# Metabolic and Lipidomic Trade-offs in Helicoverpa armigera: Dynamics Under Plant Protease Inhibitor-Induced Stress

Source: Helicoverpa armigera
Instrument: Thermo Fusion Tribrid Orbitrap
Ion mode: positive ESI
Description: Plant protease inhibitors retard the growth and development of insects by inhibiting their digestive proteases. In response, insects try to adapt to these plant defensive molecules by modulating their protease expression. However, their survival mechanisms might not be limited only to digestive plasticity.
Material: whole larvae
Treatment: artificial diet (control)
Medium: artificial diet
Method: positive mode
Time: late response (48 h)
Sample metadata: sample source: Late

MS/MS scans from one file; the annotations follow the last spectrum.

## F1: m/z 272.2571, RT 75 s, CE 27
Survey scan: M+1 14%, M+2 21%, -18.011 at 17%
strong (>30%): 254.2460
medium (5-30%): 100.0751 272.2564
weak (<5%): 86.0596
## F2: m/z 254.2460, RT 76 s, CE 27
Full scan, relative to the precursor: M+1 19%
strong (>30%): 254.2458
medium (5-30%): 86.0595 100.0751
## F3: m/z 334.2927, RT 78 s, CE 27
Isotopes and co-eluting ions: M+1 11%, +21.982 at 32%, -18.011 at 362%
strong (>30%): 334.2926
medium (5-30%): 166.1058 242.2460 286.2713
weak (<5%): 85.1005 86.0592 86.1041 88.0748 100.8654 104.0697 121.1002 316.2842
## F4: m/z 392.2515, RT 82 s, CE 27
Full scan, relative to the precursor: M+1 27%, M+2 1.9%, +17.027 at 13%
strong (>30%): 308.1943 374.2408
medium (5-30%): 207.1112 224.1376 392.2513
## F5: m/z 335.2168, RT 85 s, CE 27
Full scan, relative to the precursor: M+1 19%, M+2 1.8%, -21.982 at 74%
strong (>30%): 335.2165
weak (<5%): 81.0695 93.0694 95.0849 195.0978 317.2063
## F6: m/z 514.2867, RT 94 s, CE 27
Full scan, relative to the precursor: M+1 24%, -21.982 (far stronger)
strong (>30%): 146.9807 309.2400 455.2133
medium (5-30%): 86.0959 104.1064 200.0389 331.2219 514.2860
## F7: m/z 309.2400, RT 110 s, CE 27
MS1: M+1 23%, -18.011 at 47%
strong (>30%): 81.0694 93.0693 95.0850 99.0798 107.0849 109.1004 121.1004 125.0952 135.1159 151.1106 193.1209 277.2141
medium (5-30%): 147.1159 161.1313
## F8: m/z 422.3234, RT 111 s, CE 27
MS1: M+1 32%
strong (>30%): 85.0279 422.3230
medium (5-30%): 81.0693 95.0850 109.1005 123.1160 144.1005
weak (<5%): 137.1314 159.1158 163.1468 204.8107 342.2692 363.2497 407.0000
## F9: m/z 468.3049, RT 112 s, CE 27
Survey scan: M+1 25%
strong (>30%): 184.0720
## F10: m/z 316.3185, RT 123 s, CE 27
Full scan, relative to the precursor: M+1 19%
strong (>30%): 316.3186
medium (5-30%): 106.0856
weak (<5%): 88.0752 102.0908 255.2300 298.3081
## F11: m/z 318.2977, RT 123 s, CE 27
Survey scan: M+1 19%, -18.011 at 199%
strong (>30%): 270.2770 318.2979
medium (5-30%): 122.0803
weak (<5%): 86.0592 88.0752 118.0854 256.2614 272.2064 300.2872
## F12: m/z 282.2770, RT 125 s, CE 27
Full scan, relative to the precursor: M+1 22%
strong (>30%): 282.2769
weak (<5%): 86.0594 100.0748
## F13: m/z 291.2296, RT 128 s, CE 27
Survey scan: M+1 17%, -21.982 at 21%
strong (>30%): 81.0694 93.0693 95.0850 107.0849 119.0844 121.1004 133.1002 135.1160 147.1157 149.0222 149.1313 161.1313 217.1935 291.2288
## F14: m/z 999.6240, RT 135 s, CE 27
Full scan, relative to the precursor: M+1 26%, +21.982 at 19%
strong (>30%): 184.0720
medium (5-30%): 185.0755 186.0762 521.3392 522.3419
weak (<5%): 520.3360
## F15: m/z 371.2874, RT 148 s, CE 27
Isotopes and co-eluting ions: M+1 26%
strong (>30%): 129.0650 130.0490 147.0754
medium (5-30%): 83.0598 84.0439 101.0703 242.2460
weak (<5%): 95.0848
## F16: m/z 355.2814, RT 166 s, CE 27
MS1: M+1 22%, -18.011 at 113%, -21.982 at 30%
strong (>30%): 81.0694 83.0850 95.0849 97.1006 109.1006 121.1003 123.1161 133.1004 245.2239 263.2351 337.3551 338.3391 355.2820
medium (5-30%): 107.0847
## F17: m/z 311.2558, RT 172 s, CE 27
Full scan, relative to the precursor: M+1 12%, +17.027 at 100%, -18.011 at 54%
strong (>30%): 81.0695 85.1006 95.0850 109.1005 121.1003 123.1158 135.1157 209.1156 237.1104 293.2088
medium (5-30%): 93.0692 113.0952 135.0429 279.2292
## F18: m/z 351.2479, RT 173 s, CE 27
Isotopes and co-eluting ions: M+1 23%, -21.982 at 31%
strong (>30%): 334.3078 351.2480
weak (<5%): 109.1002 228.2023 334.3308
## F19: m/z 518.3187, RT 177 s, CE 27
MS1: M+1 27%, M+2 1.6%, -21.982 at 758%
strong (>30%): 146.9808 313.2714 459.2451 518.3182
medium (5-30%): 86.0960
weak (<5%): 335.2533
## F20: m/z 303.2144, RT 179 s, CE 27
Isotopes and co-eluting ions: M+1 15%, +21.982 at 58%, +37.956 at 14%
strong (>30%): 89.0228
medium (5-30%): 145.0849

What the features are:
F1 (272.2571): The ion is C16H34NO2+. Possibly formed in the source.
Fragment ions: 86.0596 C4H8NO+; 100.0751 C5H10NO+; 254.2460 C16H32NO+ (H2O lost); 272.2564 precursor
F2 (254.2460): The ion is C16H32NO+. (p = 0.99).
Fragment ions: 86.0595 C4H8NO+; 100.0751 C5H10NO+; 254.2458 precursor
F3 (334.2927): C18H40NO4+; most likely C18H39NO4 as [M+H]+. No structure assigned. Class: Organonitrogen compounds.
Fragment ions: 85.1005 C6H13+; 86.0592 C4H8NO+; 88.0748 C4H10NO+; 104.0697 C4H10NO2+; 121.1002 C9H13+; 166.1058 C6H16NO4+; 242.2460 C15H32NO+ (C3H8O3 lost); 286.2713 C17H36NO2+ (CH4O2 lost); 316.2842 C18H38NO3+ (H2O lost); 334.2926 precursor
Chance of each structure for C18H39NO4 [M+H]+: 0.12 CCCCCCCCCCCC[N+]([O-])(CCO)CCOCCO (in silico); 0.11 3-[2,3-dihydroxypropyl(dodecyl)amino]propane-1,2-diol, CCCCCCCCCCCCN(CC(O)CO)CC(O)CO; 0.77 none of these
F4 (392.2515): C21H34N3O4+; most likely C21H33N3O4 as [M+H]+. No structure assigned. Class: Benzene and substituted derivatives. (p = 0.99).
Fragment ions: 207.1112 C11H15N2O2+; 224.1376 C11H18N3O2+; 308.1943 C16H26N3O3+ (C5H8O lost); 374.2408 C21H32N3O3+ (H2O lost); 392.2513 precursor
Chance of each structure for C21H33N3O4 [M+H]+: 0.04 CC(C)(C)C(=O)Nc1cc(NC(=O)C(C)(C)C)c(O)c(NC(=O)C(C)(C)C)c1 (in silico); 0.04 CC(C)CC(=O)Nc1cc(NC(=O)CC(C)C)c(O)c(NC(=O)CC(C)C)c1 (in silico); 0.03 CCCCC(=O)Nc1cc(NC(=O)CCCC)c(O)c(NC(=O)CCCC)c1 (in silico); 0.89 none of these
F5 (335.2168): The ion is C18H32NaO4+. (p = 0.91).
Fragment ions: 81.0695 C6H9+; 93.0694 C7H9+; 95.0849 C7H11+; 195.0978 C9H16NaO3+; 317.2063 C18H30NaO3+ (H2O lost); 335.2165 precursor
F6 (514.2867): Lipid LPC 16:2 (C24H46NO7P, [M+Na]+); chains and positions are not fixed. (p = 0.93).
Fragment ions: 86.0959 C5H12N+; 104.1064 C5H14NO+; 146.9807 C2H5NaO4P+; 455.2133 C21H37NaO7P+ (C3H9N lost); 514.2860 precursor
F7 (309.2400): The ion is C19H33O3+. Class: Fatty Acyls.
Fragment ions: 81.0694 C6H9+; 93.0693 C7H9+; 95.0850 C7H11+; 99.0798 C6H11O+; 107.0849 C8H11+; 109.1004 C8H13+; 121.1004 C9H13+; 125.0952 C8H13O+; 135.1159 C10H15+; 147.1159 C11H15+; 151.1106 C10H15O+; 161.1313 C12H17+; 193.1209 C12H17O2+; 277.2141 C18H29O2+ (CH4O lost)
F8 (422.3234): The ion is C25H44NO4+. Class: Fatty Acyls. (p = 1.00).
Fragment ions: 81.0693 C6H9+; 85.0279 C4H5O2+; 95.0850 C7H11+; 109.1005 C8H13+; 123.1160 C9H15+; 137.1314 C10H17+; 144.1005 C7H14NO2+; 363.2497 C22H35O4+ (C3H9N lost); 422.3230 precursor
F9 (468.3049): The ion is C22H47NO7P+. Class: Glycerophospholipids.
Fragment ions: 184.0720 C5H15NO4P+
F10 (316.3185): The ion is C19H42NO2+.
Fragment ions: 298.3081 C19H40NO+ (H2O lost); 316.3186 precursor
F11 (318.2977): The ion is C18H40NO3+.
Fragment ions: 88.0752 C4H10NO+; 118.0854 C5H12NO2+; 122.0803 C4H12NO3+; 256.2614 C16H34NO+ (C2H6O2 lost); 270.2770 C17H36NO+ (CH4O2 lost); 300.2872 C18H38NO2+ (H2O lost); 318.2979 precursor
Chance of each structure for C18H39NO3 [M+H]+: 0.27 N,N-bis(2-hydroxyethyl)tetradecan-1-amine oxide, CCCCCCCCCCCCCC[N+]([O-])(CCO)CCO; 0.73 none of these
F12 (282.2770): The ion is C18H36NO+.
Fragment ions: 86.0594 C4H8NO+; 100.0748 C5H10NO+; 282.2769 precursor
F13 (291.2296): The ion is C19H31O2+. Class: Fatty Acyls.
Fragment ions: 81.0694 C6H9+; 93.0693 C7H9+; 95.0850 C7H11+; 107.0849 C8H11+; 119.0844 C9H11+; 121.1004 C9H13+; 133.1002 C10H13+; 135.1160 C10H15+; 147.1157 C11H15+; 149.1313 C11H17+; 161.1313 C12H17+; 217.1935 C16H25+ (C3H6O2 lost); 291.2288 precursor
F14 (999.6240): No annotation.
F15 (371.2874): C20H39N2O4+; most likely C20H38N2O4 as [M+H]+. No structure assigned. Class: Carboxylic acids and derivatives.
Fragment ions: 83.0598 C4H7N2+; 84.0439 C4H6NO+; 101.0703 C4H9N2O+; 129.0650 C5H9N2O2+; 130.0490 C5H8NO3+; 147.0754 C5H11N2O3+; 242.2460 C15H32NO+
Chance of each structure for C20H38N2O4 [M+H]+: 0.09 5-amino-5-oxo-2-(pentadecanoylamino)pentanoic acid, CCCCCCCCCCCCCCC(=O)NC(CCC(N)=O)C(=O)O (in silico); 0.91 none of these
F16 (355.2814): C21H39O4+; most likely C21H38O4 as [M+H]+. No structure assigned.
Fragment ions: 81.0694 C6H9+; 83.0850 C6H11+; 95.0849 C7H11+; 97.1006 C7H13+; 107.0847 C8H11+; 109.1006 C8H13+; 121.1003 C9H13+; 123.1161 C9H15+; 133.1004 C10H13+; 245.2239 C18H29+; 263.2351 C18H31O+ (C3H8O3 lost); 355.2820 precursor
F17 (311.2558): The ion is C19H35O3+. (p = 0.99).
Fragment ions: 81.0695 C6H9+; 85.1006 C6H13+; 93.0692 C7H9+; 95.0850 C7H11+; 109.1005 C8H13+; 113.0952 C7H13O+; 121.1003 C9H13+; 123.1158 C9H15+; 135.1157 C10H15+; 279.2292 C18H31O2+ (CH4O lost)
F18 (351.2479): No annotation.
F19 (518.3187): The ion is C24H50NNaO7P+. Class: Glycerophospholipids.
Fragment ions: 86.0960 C5H12N+; 146.9808 C2H5NaO4P+; 313.2714 C19H37O3+; 459.2451 C21H41NaO7P+ (C3H9N lost); 518.3182 precursor
F20 (303.2144): C16H31O5+; most likely C16H30O5 as [M+H]+. No structure assigned. (p = 0.98).
Fragment ions: 89.0228 C3H5O3+; 145.0849 C7H13O3+
